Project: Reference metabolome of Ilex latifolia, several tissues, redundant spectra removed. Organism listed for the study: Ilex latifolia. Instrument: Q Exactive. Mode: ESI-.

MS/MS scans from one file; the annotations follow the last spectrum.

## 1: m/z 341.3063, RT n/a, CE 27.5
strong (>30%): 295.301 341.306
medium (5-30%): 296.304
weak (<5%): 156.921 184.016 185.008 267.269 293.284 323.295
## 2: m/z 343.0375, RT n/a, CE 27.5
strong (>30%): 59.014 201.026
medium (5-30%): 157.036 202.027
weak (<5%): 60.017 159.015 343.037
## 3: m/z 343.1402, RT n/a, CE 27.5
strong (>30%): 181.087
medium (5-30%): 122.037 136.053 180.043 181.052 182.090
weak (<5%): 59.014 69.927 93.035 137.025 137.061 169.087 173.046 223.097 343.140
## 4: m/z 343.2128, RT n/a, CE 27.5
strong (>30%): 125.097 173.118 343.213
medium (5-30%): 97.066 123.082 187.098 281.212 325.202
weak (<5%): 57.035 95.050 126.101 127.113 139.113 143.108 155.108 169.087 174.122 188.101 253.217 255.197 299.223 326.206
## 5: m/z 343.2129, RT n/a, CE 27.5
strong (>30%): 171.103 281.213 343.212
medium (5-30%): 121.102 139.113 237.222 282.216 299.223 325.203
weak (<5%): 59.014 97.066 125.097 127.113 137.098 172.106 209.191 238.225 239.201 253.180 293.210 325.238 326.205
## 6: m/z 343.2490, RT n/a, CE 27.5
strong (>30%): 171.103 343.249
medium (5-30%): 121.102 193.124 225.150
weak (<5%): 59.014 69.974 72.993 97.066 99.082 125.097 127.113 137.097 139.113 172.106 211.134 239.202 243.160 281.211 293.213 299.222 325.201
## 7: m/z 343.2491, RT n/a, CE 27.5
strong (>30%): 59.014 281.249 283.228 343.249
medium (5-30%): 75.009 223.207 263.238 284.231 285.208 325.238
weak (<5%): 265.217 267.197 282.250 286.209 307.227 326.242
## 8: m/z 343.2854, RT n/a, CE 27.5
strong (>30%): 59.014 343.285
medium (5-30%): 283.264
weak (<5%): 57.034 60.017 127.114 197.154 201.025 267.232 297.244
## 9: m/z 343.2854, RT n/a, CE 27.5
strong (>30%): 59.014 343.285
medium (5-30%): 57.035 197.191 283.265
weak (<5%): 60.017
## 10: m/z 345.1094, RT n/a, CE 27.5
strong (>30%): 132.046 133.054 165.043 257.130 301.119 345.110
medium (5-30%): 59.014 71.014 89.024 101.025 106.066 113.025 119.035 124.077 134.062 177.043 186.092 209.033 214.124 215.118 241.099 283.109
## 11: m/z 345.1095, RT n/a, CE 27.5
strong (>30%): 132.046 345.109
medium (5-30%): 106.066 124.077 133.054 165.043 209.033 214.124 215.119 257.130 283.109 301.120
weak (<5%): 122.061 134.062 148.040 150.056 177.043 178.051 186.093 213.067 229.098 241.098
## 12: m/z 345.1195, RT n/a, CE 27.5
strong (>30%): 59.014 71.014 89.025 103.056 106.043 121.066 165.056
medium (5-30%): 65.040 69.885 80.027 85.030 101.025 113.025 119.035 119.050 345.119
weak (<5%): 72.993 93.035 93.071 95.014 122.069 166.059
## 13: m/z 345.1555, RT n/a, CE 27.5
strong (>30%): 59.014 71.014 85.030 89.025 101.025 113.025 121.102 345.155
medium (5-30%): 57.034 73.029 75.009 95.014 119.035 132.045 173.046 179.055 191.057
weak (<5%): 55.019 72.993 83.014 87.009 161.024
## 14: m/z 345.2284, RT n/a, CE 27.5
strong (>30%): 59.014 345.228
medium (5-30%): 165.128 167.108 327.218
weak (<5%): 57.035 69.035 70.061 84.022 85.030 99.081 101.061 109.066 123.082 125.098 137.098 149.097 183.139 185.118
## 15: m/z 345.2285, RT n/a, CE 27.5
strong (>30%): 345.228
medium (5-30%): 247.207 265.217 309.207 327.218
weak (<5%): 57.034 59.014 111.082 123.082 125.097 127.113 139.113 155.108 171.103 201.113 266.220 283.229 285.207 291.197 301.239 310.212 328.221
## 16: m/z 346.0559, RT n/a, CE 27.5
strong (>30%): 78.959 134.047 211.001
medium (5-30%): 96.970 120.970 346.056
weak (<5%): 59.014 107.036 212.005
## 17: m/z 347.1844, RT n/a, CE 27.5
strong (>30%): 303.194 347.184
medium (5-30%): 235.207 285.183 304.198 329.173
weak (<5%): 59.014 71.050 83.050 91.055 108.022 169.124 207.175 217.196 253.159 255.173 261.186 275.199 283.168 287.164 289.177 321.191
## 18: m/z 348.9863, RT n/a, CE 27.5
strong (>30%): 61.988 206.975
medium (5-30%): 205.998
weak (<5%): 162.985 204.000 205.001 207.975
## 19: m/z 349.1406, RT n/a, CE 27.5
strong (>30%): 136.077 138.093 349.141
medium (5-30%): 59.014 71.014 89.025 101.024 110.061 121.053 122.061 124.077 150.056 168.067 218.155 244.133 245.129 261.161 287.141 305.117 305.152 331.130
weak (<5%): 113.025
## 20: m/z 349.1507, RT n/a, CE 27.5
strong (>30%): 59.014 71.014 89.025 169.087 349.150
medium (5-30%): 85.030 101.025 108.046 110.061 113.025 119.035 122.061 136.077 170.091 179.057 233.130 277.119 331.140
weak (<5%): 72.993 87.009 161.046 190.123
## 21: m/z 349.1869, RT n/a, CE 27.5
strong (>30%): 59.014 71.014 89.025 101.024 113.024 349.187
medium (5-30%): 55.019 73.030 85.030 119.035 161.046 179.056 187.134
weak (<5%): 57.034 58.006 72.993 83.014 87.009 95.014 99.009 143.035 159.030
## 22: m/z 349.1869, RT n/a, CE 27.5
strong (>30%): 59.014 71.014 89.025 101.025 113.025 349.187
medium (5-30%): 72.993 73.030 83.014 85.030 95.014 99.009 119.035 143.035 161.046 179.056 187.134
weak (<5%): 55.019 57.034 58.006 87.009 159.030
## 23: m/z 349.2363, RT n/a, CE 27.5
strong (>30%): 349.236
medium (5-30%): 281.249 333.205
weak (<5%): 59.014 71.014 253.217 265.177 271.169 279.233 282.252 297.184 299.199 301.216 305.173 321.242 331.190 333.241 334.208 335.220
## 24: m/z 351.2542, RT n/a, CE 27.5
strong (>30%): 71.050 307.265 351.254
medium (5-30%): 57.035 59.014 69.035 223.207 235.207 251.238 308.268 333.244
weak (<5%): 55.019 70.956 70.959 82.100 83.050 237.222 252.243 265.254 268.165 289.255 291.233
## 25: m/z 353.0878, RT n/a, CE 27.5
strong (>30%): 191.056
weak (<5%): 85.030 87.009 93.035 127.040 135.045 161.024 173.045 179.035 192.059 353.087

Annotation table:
1 (341.3063): The ion is C21H41O3-. Class: Fatty Acyls. (p = 1.00).
Annotated peaks: m/z 295.301 C20H39O- (CH2O2 lost); m/z 341.306 C21H41O3- (precursor)
2 (343.0375): Unassigned.
3 (343.1402): The ion is C16H23O8-. Class: Organooxygen compounds. (p = 1.00).
Annotated peaks: m/z 122.037 C7H6O2-•; m/z 136.053 C8H8O2-•; m/z 180.043 C9H8O4-•; m/z 181.087 C10H13O3-; m/z 343.140 C16H23O8- (precursor)
4 (343.2128): Likely formula C18H32O6 ([M-H]-, ion C18H31O6-).
Ranked candidates for C18H32O6 [M-H]-: O=C(O)CCCCCCCCOC(=O)CCCCCCCC(=O)O (in silico), p=0.19; other, p=0.81
Annotated peaks: m/z 97.066 C6H9O-; m/z 123.082 C8H11O-; m/z 125.097 C8H13O-; m/z 173.118 C9H17O3-; m/z 187.098 C9H15O4-; m/z 281.212 C17H29O3- (CH2O3 lost); m/z 325.202 C18H29O5- (H2O lost); m/z 343.213 C18H31O6- (precursor)
5 (343.2129): The ion is C18H31O6-. (p = 1.00).
Annotated peaks: m/z 59.014 C2H3O2-; m/z 121.102 C9H13-; m/z 139.113 C9H15O-; m/z 171.103 C9H15O3-; m/z 209.191 C14H25O-; m/z 237.222 C16H29O-; m/z 239.201 C15H27O2-; m/z 281.213 C17H29O3- (CH2O3 lost); m/z 299.223 C17H31O4- (CO2 lost); m/z 325.203 C18H29O5- (H2O lost); m/z 343.212 C18H31O6- (precursor)
6 (343.2490): The ion is C19H35O5-. Class: Fatty Acyls. (p = 1.00).
Annotated peaks: m/z 59.014 C2H3O2-; m/z 72.993 C2HO3-; m/z 99.082 C6H11O-; m/z 121.102 C9H13-; m/z 171.103 C9H15O3-; m/z 225.150 C13H21O3-; m/z 243.160 C13H23O4-; m/z 293.213 C18H29O3- (CH6O2 lost); m/z 343.249 C19H35O5- (precursor)
7 (343.2491): The ion is C19H35O5-.
Annotated peaks: m/z 59.014 C2H3O2-; m/z 75.009 C2H3O3-; m/z 223.207 C15H27O-; m/z 281.249 C18H33O2- (CH2O3 lost); m/z 283.228 C17H31O3- (C2H4O2 lost); m/z 285.208 C16H29O4- (C3H6O lost); m/z 325.238 C19H33O4- (H2O lost); m/z 343.249 C19H35O5- (precursor)
8 (343.2854): Likely formula C20H40O4 ([M-H]-, ion C20H39O4-).
Annotated peaks: m/z 59.014 C2H3O2-; m/z 283.264 C18H35O2- (C2H4O2 lost); m/z 343.285 C20H39O4- (precursor)
9 (343.2854): The ion is C20H39O4-.
Annotated peaks: m/z 57.035 C3H5O-; m/z 59.014 C2H3O2-; m/z 197.191 C13H25O-; m/z 283.265 C18H35O2- (C2H4O2 lost); m/z 343.285 C20H39O4- (precursor)
10 (345.1094): Likely formula C17H18N2O6 ([M-H]-, ion C17H17N2O6-).
Annotated peaks: m/z 59.014 C2H3O2-; m/z 71.014 C3H3O2-; m/z 89.024 C3H5O3-; m/z 101.025 C4H5O3-; m/z 106.066 C7H8N-; m/z 113.025 C5H5O3-; m/z 119.035 C4H7O4-; m/z 124.077 C7H10NO-; m/z 132.046 C8H6NO-; m/z 133.054 C8H7NO-•; m/z 134.062 C8H8NO-; m/z 165.043 C8H7NO3-•; m/z 177.043 C9H7NO3-•; m/z 186.092 C12H12NO-; m/z 209.033 C9H7NO5-•; m/z 214.124 C14H16NO-; m/z 215.118 C13H15N2O-; m/z 241.099 C14H13N2O2-; m/z 257.130 C15H17N2O2- (C2O4 lost); m/z 283.109 C16H15N2O3- (CH2O3 lost); m/z 301.119 C16H17N2O4- (CO2 lost); m/z 345.110 C17H17N2O6- (precursor)
11 (345.1095): Likely formula C17H18N2O6 ([M-H]-, ion C17H17N2O6-). (p = 0.98).
Annotated peaks: m/z 106.066 C7H8N-; m/z 122.061 C7H8NO-; m/z 124.077 C7H10NO-; m/z 132.046 C8H6NO-; m/z 133.054 C8H7NO-•; m/z 134.062 C8H8NO-; m/z 148.040 C8H6NO2-; m/z 150.056 C8H8NO2-; m/z 165.043 C8H7NO3-•; m/z 177.043 C9H7NO3-•; m/z 178.051 C9H8NO3-; m/z 186.093 C12H12NO-; m/z 209.033 C9H7NO5-•; m/z 213.067 C12H9N2O2-; m/z 214.124 C14H16NO-; m/z 215.119 C13H15N2O-; m/z 229.098 C13H13N2O2-; m/z 241.098 C14H13N2O2-; m/z 257.130 C15H17N2O2- (C2O4 lost); m/z 283.109 C16H15N2O3- (CH2O3 lost); m/z 301.120 C16H17N2O4- (CO2 lost); m/z 345.109 C17H17N2O6- (precursor)
12 (345.1195): Likely formula C15H22O9 ([M-H]-, ion C15H21O9-). (p = 0.97).
Ranked candidates for C15H22O9 [M-H]-: aucubin, OCC1=CC(O)C2C=COC(OC3OC(CO)C(O)C(O)C3O)C12, p=0.21; 8-epi-Grandifloric acid, O=C(O)C1CCC2C=COC(OC3OC(CO)C(O)C(O)C3O)C21, p=0.12; other, p=0.67
Annotated peaks: m/z 59.014 C2H3O2-; m/z 65.040 C5H5-; m/z 71.014 C3H3O2-; m/z 72.993 C2HO3-; m/z 80.027 C5H4O-•; m/z 85.030 C4H5O2-; m/z 89.025 C3H5O3-; m/z 93.035 C6H5O-; m/z 93.071 C7H9-; m/z 95.014 C5H3O2-; m/z 101.025 C4H5O3-; m/z 103.056 C8H7-; m/z 106.043 C7H6O-•; m/z 113.025 C5H5O3-; m/z 119.035 C4H7O4-; m/z 119.050 C8H7O-; m/z 121.066 C8H9O-; m/z 165.056 C9H9O3-; m/z 345.119 C15H21O9- (precursor)
13 (345.1555): Likely formula C16H26O8 ([M-H]-, ion C16H25O8-).
Annotated peaks: m/z 57.034 C3H5O-; m/z 59.014 C2H3O2-; m/z 71.014 C3H3O2-; m/z 73.029 C3H5O2-; m/z 75.009 C2H3O3-; m/z 83.014 C4H3O2-; m/z 85.030 C4H5O2-; m/z 87.009 C3H3O3-; m/z 89.025 C3H5O3-; m/z 95.014 C5H3O2-; m/z 101.025 C4H5O3-; m/z 113.025 C5H5O3-; m/z 119.035 C4H7O4-; m/z 121.102 C9H13-; m/z 161.024 C9H5O3-; m/z 173.046 C7H9O5-; m/z 191.057 C7H11O6-; m/z 345.155 C16H25O8- (precursor)
14 (345.2284): Likely formula C18H34O6 ([M-H]-, ion C18H33O6-). (p = 0.99).
Annotated peaks: m/z 59.014 C2H3O2-; m/z 85.030 C4H5O2-; m/z 165.128 C11H17O-; m/z 167.108 C10H15O2-; m/z 327.218 C18H31O5- (H2O lost); m/z 345.228 C18H33O6- (precursor)
15 (345.2285): Likely formula C18H34O6 ([M-H]-, ion C18H33O6-). Class: Fatty Acyls. (p = 0.98).
Ranked candidates for C18H34O6 [M-H]-: Phloionic acid, O=C(O)CCCCCCCC(O)C(O)CCCCCCCC(=O)O, p=0.30; O=C(O)CCCCCCCCC(O)C(O)CCCCCCC(=O)O (in silico), p=0.03; other, p=0.67
Annotated peaks: m/z 57.034 C3H5O-; m/z 59.014 C2H3O2-; m/z 111.082 C7H11O-; m/z 123.082 C8H11O-; m/z 125.097 C8H13O-; m/z 127.113 C8H15O-; m/z 139.113 C9H15O-; m/z 155.108 C9H15O2-; m/z 171.103 C9H15O3-; m/z 201.113 C10H17O4-; m/z 247.207 C17H27O- (CH6O5 lost); m/z 265.217 C17H29O2- (CH4O4 lost); m/z 283.229 C17H31O3- (CH2O3 lost); m/z 285.207 C16H29O4- (C2H4O2 lost); m/z 291.197 C18H27O3- (3 H2O lost); m/z 301.239 C17H33O4- (CO2 lost); m/z 309.207 C18H29O4- (2 H2O lost); m/z 327.218 C18H31O5- (H2O lost); m/z 345.228 C18H33O6- (precursor)
16 (346.0559): Putatively 3'-AMP (C10H14N5O7P, [M-H]-): Nc1ncnc2c1ncn2C1OC(CO)C(OP(=O)(O)O)C1O. Belongs to Ribonucleoside 3'-phosphates.
Annotated peaks: m/z 78.959 O3P- metaphosphate; m/z 96.970 H2O4P- dihydrogen phosphate; m/z 107.036 C4H3N4-; m/z 120.970 C2H2O4P-; m/z 134.047 C5H4N5- deprotonated adenine; m/z 211.001 C5H8O7P- from *C1OC(CO)C(OP(=O)(O)O)C1O; m/z 346.056 C10H13N5O7P- (precursor)
17 (347.1844): Unknown.
18 (348.9863): Not annotated.
19 (349.1406): Likely formula C17H22N2O6 ([M-H]-, ion C17H21N2O6-). (p = 0.76).
Annotated peaks: m/z 59.014 C2H3O2-; m/z 71.014 C3H3O2-; m/z 89.025 C3H5O3-; m/z 101.024 C4H5O3-; m/z 110.061 C6H8NO-; m/z 113.025 C5H5O3-; m/z 122.061 C7H8NO-; m/z 124.077 C7H10NO-; m/z 136.077 C8H10NO-; m/z 138.093 C8H12NO-; m/z 150.056 C8H8NO2-; m/z 168.067 C8H10NO3-; m/z 218.155 C14H20NO-; m/z 261.161 C15H21N2O2- (C2O4 lost); m/z 287.141 C16H19N2O3- (CH2O3 lost); m/z 305.152 C16H21N2O4- (CO2 lost); m/z 331.130 C17H19N2O5- (H2O lost); m/z 349.141 C17H21N2O6- (precursor)
20 (349.1507): Likely formula C15H26O9 ([M-H]-, ion C15H25O9-). (p = 0.96).
Annotated peaks: m/z 59.014 C2H3O2-; m/z 71.014 C3H3O2-; m/z 72.993 C2HO3-; m/z 85.030 C4H5O2-; m/z 87.009 C3H3O3-; m/z 89.025 C3H5O3-; m/z 101.025 C4H5O3-; m/z 113.025 C5H5O3-; m/z 119.035 C4H7O4-; m/z 161.046 C6H9O5-; m/z 169.087 C9H13O3-; m/z 179.057 C6H11O6-; m/z 331.140 C15H23O8- (H2O lost); m/z 349.150 C15H25O9- (precursor)
21 (349.1869): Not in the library, but it fragments like 2-(6-hydroxy-2,6-dimethylocta-2,7-dienoxy)-6-(hydroxymethyl)oxane-3,4,5-triol (C=CC(C)(O)CCC=C(C)COC1OC(CO)C(O)C(O)C1O) offset by +18.0106 = +H2O. That gives C16H29O8-. Likely change: water added: a hydrated form, or a less dehydrated ion of the same compound.
Annotated peaks: m/z 55.019 C3H3O-; m/z 57.034 C3H5O-; m/z 59.014 C2H3O2-; m/z 71.014 C3H3O2-; m/z 72.993 C2HO3-; m/z 73.030 C3H5O2-; m/z 83.014 C4H3O2-; m/z 85.030 C4H5O2-; m/z 87.009 C3H3O3-; m/z 89.025 C3H5O3-; m/z 95.014 C5H3O2-; m/z 99.009 C4H3O3-; m/z 101.024 C4H5O3-; m/z 113.024 C5H5O3-; m/z 119.035 C4H7O4-; m/z 143.035 C6H7O4-; m/z 159.030 C6H7O5-; m/z 161.046 C6H9O5-; m/z 179.056 C6H11O6-; m/z 187.134 C10H19O3-; m/z 349.187 C16H29O8- (precursor)
22 (349.1869): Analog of 2-(6-hydroxy-2,6-dimethylocta-2,7-dienoxy)-6-(hydroxymethyl)oxane-3,4,5-triol (C=CC(C)(O)CCC=C(C)COC1OC(CO)C(O)C(O)C1O); mass difference +18.0106, +H2O. That gives C16H29O8-. Probably water added: a hydrated form, or a less dehydrated ion of the same compound; the site is not known.
Annotated peaks: m/z 55.019 C3H3O-; m/z 57.034 C3H5O-; m/z 59.014 C2H3O2-; m/z 71.014 C3H3O2-; m/z 72.993 C2HO3-; m/z 73.030 C3H5O2-; m/z 83.014 C4H3O2-; m/z 85.030 C4H5O2-; m/z 87.009 C3H3O3-; m/z 89.025 C3H5O3-; m/z 95.014 C5H3O2-; m/z 99.009 C4H3O3-; m/z 101.025 C4H5O3-; m/z 113.025 C5H5O3-; m/z 119.035 C4H7O4-; m/z 143.035 C6H7O4-; m/z 159.030 C6H7O5-; m/z 161.046 C6H9O5-; m/z 179.056 C6H11O6-; m/z 187.134 C10H19O3-; m/z 349.187 C16H29O8- (precursor)
23 (349.2363): No annotation.
24 (351.2542): The ion is C21H35O4-.
Annotated peaks: m/z 57.035 C3H5O-; m/z 59.014 C2H3O2-; m/z 69.035 C4H5O-; m/z 71.050 C4H7O-; m/z 223.207 C15H27O-; m/z 235.207 C16H27O-; m/z 251.238 C17H31O-; m/z 265.254 C18H33O- (C3H2O3 lost); m/z 307.265 C20H35O2- (CO2 lost); m/z 333.244 C21H33O3- (H2O lost); m/z 351.254 C21H35O4- (precursor)
25 (353.0878): Chlorogenic Acid, C16H18O9, [M-H]-, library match (level 2). SMILES OC1(C(=O)O)CC(O)C(O)C(OC(=O)C=Cc2ccc(O)c(O)c2)C1 The spectrum does not separate it from 1-Caffeoylquinic acid (O=C(C=Cc1ccc(O)c(O)c1)OC1(C(=O)O)CC(O)C(O)C(O)C1). Belongs to Organic oxygen compounds > Organooxygen compounds.
Annotated peaks: m/z 85.030 C4H5O2-; m/z 87.009 C3H3O3-; m/z 93.035 C6H5O-; m/z 127.040 C6H7O3-; m/z 161.024 C9H5O3-; m/z 179.035 C9H7O4-; m/z 191.056 C7H11O6-; m/z 353.087 C16H17O9- (precursor)
